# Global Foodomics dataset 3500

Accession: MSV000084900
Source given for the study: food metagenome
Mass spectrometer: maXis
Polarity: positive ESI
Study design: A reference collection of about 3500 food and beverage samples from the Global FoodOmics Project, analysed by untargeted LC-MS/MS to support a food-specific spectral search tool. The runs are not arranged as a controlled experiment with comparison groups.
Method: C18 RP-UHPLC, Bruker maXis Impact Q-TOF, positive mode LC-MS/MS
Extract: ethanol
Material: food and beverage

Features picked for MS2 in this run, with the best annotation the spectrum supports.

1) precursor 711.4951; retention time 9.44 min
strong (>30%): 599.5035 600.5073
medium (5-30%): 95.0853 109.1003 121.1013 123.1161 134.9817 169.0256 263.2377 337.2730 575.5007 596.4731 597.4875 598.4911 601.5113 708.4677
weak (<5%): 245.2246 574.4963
[M+H]+ of C40H71O8P: CCCCCC=CCC=CCCCCCCCC(=O)OCC(COP(=O)(O)OC)OC(=O)CCCCCCCC=CCC=CCCCCC, or an isomer much like it.
Peaks: 599.5035 C39H67O4+ (CH5O4P lost); 597.4875 C39H65O4+ (CH7O4P lost); 575.5007 C37H67O4+ (C3H5O4P lost); 337.2730 C21H37O3+; 245.2246 C18H29+; 169.0256 C4H10O5P+; 123.1161 C9H15+; 121.1013 C9H13+; 109.1003 C8H13+; 95.0853 C7H11+
Chance of each structure for C40H71O8P [M+H]+: 0.31 CCCCCC=CCC=CCCCCCCCC(=O)OCC(COP(=O)(O)OC)OC(=O)CCCCCCCC=CCC=CCCCCC; 0.08 CCC=CCC=CCC=CCCCCCCCCCC(=O)OC(COC(=O)CCCCCCCC=CCCCCCC)COP(=O)(O)OC; 0.61 something else

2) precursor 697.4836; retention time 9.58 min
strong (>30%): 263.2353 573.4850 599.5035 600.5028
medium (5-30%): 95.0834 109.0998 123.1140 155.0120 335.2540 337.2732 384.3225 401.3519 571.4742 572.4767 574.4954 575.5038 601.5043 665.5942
Likely formula C39H69O8P ([M+H]+, ion C39H70O8P+).
Peaks: 599.5035 C39H67O4+ (H3PO4 lost); 575.5038 C37H67O4+ (C2H3O4P lost); 574.4954 C37H66O4+•; 573.4850 C37H65O4+ (C2H5O4P lost); 337.2732 C21H37O3+; 335.2540 C21H35O3+; 263.2353 C18H31O+; 109.0998 C8H13+

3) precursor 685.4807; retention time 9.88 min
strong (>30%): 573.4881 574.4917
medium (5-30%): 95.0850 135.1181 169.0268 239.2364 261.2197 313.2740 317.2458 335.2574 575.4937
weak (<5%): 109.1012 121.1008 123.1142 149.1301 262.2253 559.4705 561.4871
[M+H]+ of C38H69O8P: CCC=CCC=CCC=CCCCCCCCC(=O)OC(COC(=O)CCCCCCCCCCCCCCC)COP(=O)(O)OC, or an isomer much like it. Likely class: Glycerophospholipids.
Peaks: 573.4881 C37H65O4+ (CH5O4P lost); 335.2574 C21H35O3+; 317.2458 C21H33O2+; 313.2740 C19H37O3+; 261.2197 C18H29O+; 239.2364 C16H31O+; 121.1008 C9H13+; 95.0850 C7H11+
Chance of each structure for C38H69O8P [M+H]+: 0.29 CCC=CCC=CCC=CCCCCCCCC(=O)OC(COC(=O)CCCCCCCCCCCCCCC)COP(=O)(O)OC; 0.04 CCC=CCC=CCC=CCCCCCCCCCC(=O)OC(COC(=O)CCCCCCCCCCCCC)COP(=O)(O)OC; 0.67 something else

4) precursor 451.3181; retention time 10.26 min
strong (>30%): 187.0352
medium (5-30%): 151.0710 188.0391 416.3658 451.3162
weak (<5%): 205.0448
Composition C28H44NaO3+; not identified further. Likely class: Prenol lipids. Another ion of the same compound would help confirm this.
Peaks: 451.3162 C28H44NaO3+ precursor; 187.0352 C9H8NaO3+; 151.0710 C7H12NaO2+

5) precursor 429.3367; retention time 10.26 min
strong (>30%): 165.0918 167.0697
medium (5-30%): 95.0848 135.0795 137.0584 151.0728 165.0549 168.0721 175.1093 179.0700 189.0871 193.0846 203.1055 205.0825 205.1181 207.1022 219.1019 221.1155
Composition C28H45O3+; not identified further.
Peaks: 221.1155 C13H17O3+; 219.1019 C13H15O3+; 203.1055 C13H15O2+; 193.0846 C11H13O3+; 179.0700 C10H11O3+; 167.0697 C9H11O3+; 165.0549 C9H9O3+; 137.0584 C8H9O2+; 135.0795 C9H11O+; 95.0848 C7H11+

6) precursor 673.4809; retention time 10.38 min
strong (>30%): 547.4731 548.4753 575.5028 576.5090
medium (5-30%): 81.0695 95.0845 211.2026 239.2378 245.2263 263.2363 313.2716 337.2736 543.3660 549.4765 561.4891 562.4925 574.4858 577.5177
Likely formula C37H69O8P ([M+H]+, ion C37H70O8P+). Likely class: Glycerophospholipids.
Peaks: 577.5177 C37H69O4+ (HO4P lost); 575.5028 C37H67O4+ (H3PO4 lost); 562.4925 C36H66O4+•; 561.4891 C36H65O4+ (CH5O4P lost); 547.4731 C35H63O4+ (C2H7O4P lost); 337.2736 C21H37O3+; 313.2716 C19H37O3+; 263.2363 C18H31O+; 245.2263 C18H29+; 95.0845 C7H11+; 81.0695 C6H9+

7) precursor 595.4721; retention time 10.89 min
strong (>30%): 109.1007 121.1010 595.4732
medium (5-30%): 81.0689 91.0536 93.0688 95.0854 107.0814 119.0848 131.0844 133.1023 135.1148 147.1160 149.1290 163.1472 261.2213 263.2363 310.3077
Composition C39H63O4+; not identified further. Likely class: Glycerolipids.
Peaks: 595.4732 C39H63O4+ precursor; 263.2363 C18H31O+; 261.2213 C18H29O+; 163.1472 C12H19+; 147.1160 C11H15+; 131.0844 C10H11+; 121.1010 C9H13+; 119.0848 C9H11+; 109.1007 C8H13+; 95.0854 C7H11+; 93.0688 C7H9+; 91.0536 C7H7+; 81.0689 C6H9+
